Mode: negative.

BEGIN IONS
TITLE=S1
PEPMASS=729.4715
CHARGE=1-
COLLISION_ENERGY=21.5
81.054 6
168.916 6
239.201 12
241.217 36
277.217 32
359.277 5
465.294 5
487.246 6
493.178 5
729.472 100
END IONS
Likely formula C39H71O10P ([M-H]-, ion C39H70O10P-). RT = 10.2 min

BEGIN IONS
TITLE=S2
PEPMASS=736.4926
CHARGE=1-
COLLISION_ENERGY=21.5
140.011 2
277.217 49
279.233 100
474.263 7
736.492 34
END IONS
Level 3: PE 18:2_18:3 | C41H72NO8P | [M-H]-. RT = 10.7 min

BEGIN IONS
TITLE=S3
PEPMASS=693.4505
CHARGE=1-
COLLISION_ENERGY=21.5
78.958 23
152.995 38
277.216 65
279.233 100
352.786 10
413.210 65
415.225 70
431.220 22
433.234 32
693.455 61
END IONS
PA 18:2_18:3, C39H67O8P, [M-H]-; phosphatidic acid by its class-specific fragments. RT = 10.5 min

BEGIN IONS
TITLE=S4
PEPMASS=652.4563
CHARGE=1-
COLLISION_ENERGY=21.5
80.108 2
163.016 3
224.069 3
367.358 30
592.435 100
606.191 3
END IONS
Level 3: LPC 24:0 | C32H66NO7P | [M+HCOO]-. RT = 10.2 min

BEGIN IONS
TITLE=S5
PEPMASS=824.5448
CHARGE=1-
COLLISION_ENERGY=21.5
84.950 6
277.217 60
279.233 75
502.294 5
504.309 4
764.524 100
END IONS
Head-group and chain ions give phosphatidylcholine: PC 18:2_18:3, C44H78NO8P, [M+HCOO]-. Chain lengths come from the fragments; sn-positions and double-bond positions are open. RT = 10.4 min

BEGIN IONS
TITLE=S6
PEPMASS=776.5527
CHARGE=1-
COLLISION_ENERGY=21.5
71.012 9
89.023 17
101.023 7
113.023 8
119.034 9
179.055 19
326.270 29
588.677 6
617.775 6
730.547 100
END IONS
Composition C41H78NO12-; not identified further. RT = 10.2 min

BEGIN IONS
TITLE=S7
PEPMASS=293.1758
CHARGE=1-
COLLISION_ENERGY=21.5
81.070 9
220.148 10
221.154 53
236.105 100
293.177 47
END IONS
Likely formula C17H26O4 ([M-H]-, ion C17H25O4-). RT = 10.6 min.
Candidates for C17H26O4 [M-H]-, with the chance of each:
CC(C)(C)C1=CC(O)(CCC(=O)O)C=C(C(C)(C)C)C1=O (37%)
CCOC(=O)C1=CC(O)(C(C)(C)C)C(=O)C(C(C)(C)C)=C1 (4%)
(3,5-ditert-butyl-4-hydroxyphenyl) 3-hydroxypropanoate, CC(C)(C)c1cc(OC(=O)CCO)cc(C(C)(C)C)c1O (4%)
none of these (55%)

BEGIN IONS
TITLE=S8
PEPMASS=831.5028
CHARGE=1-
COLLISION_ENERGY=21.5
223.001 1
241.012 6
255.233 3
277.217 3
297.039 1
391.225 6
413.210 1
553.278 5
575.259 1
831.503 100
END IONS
[M-H]- of PI 16:0_18:3, C43H77O13P (rule-based lipid annotation). Chain lengths come from the fragments; sn-positions and double-bond positions are open. RT = 10.5 min

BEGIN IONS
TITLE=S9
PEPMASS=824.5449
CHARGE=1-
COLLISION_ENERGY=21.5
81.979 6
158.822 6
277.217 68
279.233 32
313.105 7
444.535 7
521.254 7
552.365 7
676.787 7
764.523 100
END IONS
Fragments are those of a phosphatidylcholine. Mass fits PC 18:2_18:3, C44H78NO8P, as [M+HCOO]-. RT = 10.2 min

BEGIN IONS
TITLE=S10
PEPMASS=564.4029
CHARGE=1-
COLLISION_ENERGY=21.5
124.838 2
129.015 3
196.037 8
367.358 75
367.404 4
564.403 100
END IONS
Lipid: LPE 24:0 (C29H60NO7P, [M-H]-). RT = 10.5 min

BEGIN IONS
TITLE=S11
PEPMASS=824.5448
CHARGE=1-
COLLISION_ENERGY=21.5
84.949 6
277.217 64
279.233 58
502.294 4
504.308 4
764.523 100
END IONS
Fragments are those of a phosphatidylcholine. Mass fits PC 18:2_18:3, C44H78NO8P, as [M+HCOO]-. RT = 10.7 min

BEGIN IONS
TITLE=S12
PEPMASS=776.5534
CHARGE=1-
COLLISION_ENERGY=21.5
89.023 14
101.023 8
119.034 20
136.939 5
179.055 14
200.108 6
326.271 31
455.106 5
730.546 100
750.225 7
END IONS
Composition C41H78NO12-; not identified further. RT = 10.6 min

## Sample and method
Source: Solanum lycopersicum
Acquired on: Thermo Q Exactive Plus Orbitrap
Extract: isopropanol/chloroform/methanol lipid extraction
Method: C30 reversed phase, negative mode
Material: roots
Strain: Moneymaker
Treatment: control (no waterlogging)
Run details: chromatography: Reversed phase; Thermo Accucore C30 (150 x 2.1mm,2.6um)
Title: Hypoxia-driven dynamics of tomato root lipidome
